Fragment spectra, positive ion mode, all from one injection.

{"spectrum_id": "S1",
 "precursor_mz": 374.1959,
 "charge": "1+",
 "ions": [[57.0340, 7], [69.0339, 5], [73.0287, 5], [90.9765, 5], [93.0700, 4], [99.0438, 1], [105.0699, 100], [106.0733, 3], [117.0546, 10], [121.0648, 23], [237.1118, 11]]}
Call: Ion formula probably C21H28NO5+. Eluted at 5.4 min.
Annotated peaks: 237.1118 C13H17O4+ | 121.0648 C8H9O+ | 117.0546 C5H9O3+ | 105.0699 C8H9+ | 93.0700 C7H9+ | 73.0287 C3H5O2+ | 69.0339 C4H5O+ | 57.0340 C3H5O+

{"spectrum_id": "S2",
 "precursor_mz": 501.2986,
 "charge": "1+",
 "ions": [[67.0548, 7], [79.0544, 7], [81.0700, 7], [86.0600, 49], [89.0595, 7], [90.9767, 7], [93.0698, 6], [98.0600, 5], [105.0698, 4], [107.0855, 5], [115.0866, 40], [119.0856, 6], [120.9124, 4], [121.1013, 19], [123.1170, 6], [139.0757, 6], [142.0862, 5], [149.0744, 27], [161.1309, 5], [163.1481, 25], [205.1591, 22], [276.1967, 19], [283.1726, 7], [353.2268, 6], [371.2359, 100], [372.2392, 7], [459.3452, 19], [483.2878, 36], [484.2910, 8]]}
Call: Ion formula probably C25H45N2O6S+. Eluted at 5.6 min.
Chance of each structure for C25H44N2O6S [M+H]+: CCCCCC=CCC=CCC(O)CC(=O)SCCNC(=O)CCNC(=O)C(O)C(C)(C)CO (in silico) 11% | none of these 89%
Annotated peaks: 483.2878 C25H43N2O5S+ loss of H2O | 371.2359 C19H35N2O3S+ | 353.2268 C19H33N2O2S+ | 283.1726 C16H27O2S+ | 276.1967 C17H26NO2+ | 205.1591 C14H21O+ | 163.1481 C12H19+ | 149.0744 C5H13N2OS+ | 142.0862 C7H12NO2+ | 139.0757 C8H11O2+ | 123.1170 C9H15+ | 121.1013 C9H13+ | 119.0856 C9H11+ | 115.0866 C5H11N2O+ | 107.0855 C8H11+ | 105.0698 C8H9+ | 98.0600 C5H8NO+ | 93.0698 C7H9+ | 86.0600 C4H8NO+ | 81.0700 C6H9+ | 79.0544 C6H7+ | 67.0548 C5H7+

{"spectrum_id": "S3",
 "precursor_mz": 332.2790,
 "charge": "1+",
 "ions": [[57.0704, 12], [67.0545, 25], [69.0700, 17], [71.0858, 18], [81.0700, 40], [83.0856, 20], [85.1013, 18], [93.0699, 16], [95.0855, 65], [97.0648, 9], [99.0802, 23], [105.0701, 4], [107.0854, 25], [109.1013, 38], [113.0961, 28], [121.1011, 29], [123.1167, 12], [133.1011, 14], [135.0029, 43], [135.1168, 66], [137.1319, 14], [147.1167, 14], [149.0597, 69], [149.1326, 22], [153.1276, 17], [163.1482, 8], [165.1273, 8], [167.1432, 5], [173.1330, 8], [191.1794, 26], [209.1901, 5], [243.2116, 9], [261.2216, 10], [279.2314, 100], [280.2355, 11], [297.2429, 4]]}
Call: Likely formula C18H34O4 ([M+NH4]+, ion C18H38NO4+). Eluted at 5.6 min.
Annotated peaks: 279.2314 C18H31O2+ loss of 2 H2O + NH3 | 261.2216 C18H29O+ loss of H9NO3 | 243.2116 C18H27+ loss of H11NO4 | 173.1330 C13H17+ | 167.1432 C11H19O+ | 165.1273 C11H17O+ | 163.1482 C12H19+ | 153.1276 C10H17O+ | 149.1326 C11H17+ | 147.1167 C11H15+ | 137.1319 C10H17+ | 135.1168 C10H15+ | 133.1011 C10H13+ | 123.1167 C9H15+ | 121.1011 C9H13+ | 113.0961 C7H13O+ | 109.1013 C8H13+ | 107.0854 C8H11+ | 99.0802 C6H11O+ | 97.0648 C6H9O+ | 95.0855 C7H11+ | 93.0699 C7H9+ | 85.1013 C6H13+ | 83.0856 C6H11+ | 81.0700 C6H9+ | 71.0858 C5H11+ | 69.0700 C5H9+ | 67.0545 C5H7+ | 57.0704 C4H9+

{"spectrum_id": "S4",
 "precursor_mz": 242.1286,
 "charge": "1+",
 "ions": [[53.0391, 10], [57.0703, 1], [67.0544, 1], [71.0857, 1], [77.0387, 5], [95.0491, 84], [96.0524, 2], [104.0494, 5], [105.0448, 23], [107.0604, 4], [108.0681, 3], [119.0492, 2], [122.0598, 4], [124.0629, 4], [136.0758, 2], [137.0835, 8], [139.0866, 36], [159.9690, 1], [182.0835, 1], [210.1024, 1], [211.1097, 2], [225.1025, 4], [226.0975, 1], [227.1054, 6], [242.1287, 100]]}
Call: Likely formula C14H15N3O ([M+H]+, ion C14H16N3O+). Eluted at 5.6 min.
Chance of each structure for C14H15N3O [M+H]+: 2-methoxy-5-methyl-4-phenyldiazenylaniline, COc1cc(N=Nc2ccccc2)c(C)cc1N 46% | 5-methoxy-2-methyl-4-phenyldiazenylaniline, COc1cc(N)c(C)cc1N=Nc1ccccc1 9% | 5-methoxy-2-methyl-3-phenyldiazenylaniline, COc1cc(N)c(C)c(N=Nc2ccccc2)c1 4% | none of these 41%
Annotated peaks: 242.1287 C14H16N3O+ (precursor) | 225.1025 C14H13N2O+ loss of NH3 | 139.0866 C7H11N2O+ | 122.0598 C7H8NO+ | 107.0604 C6H7N2+ | 105.0448 C6H5N2+ | 104.0494 C7H6N+ | 95.0491 C6H7O+ | 77.0387 C6H5+ | 53.0391 C4H5+

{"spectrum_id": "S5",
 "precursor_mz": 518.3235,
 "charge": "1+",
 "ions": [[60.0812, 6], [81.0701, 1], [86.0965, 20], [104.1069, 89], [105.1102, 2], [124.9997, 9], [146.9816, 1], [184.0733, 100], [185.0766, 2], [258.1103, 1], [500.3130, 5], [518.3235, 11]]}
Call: Lipid: LPC 18:3 (C26H48NO7P, [M+H]+). Eluted at 5.8 min.
Annotated peaks: 518.3235 C26H49NO7P+ (precursor) | 500.3130 C26H47NO6P+ loss of H2O | 184.0733 C5H15NO4P+ | 124.9997 C2H6O4P+ | 104.1069 C5H14NO+ | 86.0965 C5H12N+ | 60.0812 C3H10N+

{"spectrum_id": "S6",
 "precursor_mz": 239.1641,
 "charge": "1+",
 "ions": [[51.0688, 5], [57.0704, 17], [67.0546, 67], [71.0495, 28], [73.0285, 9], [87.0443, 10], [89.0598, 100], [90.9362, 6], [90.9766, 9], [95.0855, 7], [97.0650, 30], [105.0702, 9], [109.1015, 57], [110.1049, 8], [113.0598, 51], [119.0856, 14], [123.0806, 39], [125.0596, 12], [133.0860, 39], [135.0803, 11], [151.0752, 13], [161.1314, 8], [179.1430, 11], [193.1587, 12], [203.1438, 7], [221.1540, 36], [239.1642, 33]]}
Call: Composition C14H23O3+; not identified further. Eluted at 6.0 min.
Annotated peaks: 239.1642 C14H23O3+ (precursor) | 221.1540 C14H21O2+ loss of H2O | 203.1438 C14H19O+ loss of 2 H2O | 193.1587 C13H21O+ loss of CH2O2 | 179.1430 C12H19O+ loss of C2H4O2 | 151.0752 C9H11O2+ loss of C5H12O | 135.0803 C9H11O+ | 125.0596 C7H9O2+ | 123.0806 C8H11O+ | 119.0856 C9H11+ | 113.0598 C6H9O2+ | 109.1015 C8H13+ | 105.0702 C8H9+ | 97.0650 C6H9O+ | 95.0855 C7H11+ | 87.0443 C4H7O2+ | 73.0285 C3H5O2+ | 71.0495 C4H7O+ | 67.0546 C5H7+ | 57.0704 C4H9+

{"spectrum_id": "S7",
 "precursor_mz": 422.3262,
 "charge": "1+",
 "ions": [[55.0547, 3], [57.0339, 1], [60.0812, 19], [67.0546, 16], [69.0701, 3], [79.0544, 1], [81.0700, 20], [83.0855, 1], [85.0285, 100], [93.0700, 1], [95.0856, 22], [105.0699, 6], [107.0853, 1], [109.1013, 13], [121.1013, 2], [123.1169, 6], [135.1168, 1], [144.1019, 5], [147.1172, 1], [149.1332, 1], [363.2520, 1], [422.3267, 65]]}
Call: [M+H]+ of CAR 18:3, C25H43NO4 (rule-based lipid annotation). Eluted at 6.1 min.
Annotated peaks: 422.3267 C25H44NO4+ (precursor) | 144.1019 C7H14NO2+ | 123.1169 C9H15+ | 109.1013 C8H13+ | 105.0699 C8H9+ | 95.0856 C7H11+ | 85.0285 C4H5O2+ | 81.0700 C6H9+ | 67.0546 C5H7+ | 60.0812 C3H10N+

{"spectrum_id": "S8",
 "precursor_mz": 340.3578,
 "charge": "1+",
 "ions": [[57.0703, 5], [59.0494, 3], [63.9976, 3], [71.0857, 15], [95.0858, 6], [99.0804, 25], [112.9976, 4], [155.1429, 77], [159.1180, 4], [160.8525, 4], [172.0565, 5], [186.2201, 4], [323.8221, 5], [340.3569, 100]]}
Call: Composition C22H46NO+; not identified further. Eluted at 6.2 min.
Annotated peaks: 340.3569 C22H46NO+ (precursor) | 155.1429 C10H19O+ | 99.0804 C6H11O+ | 95.0858 C7H11+ | 71.0857 C5H11+ | 59.0494 C3H7O+ | 57.0703 C4H9+
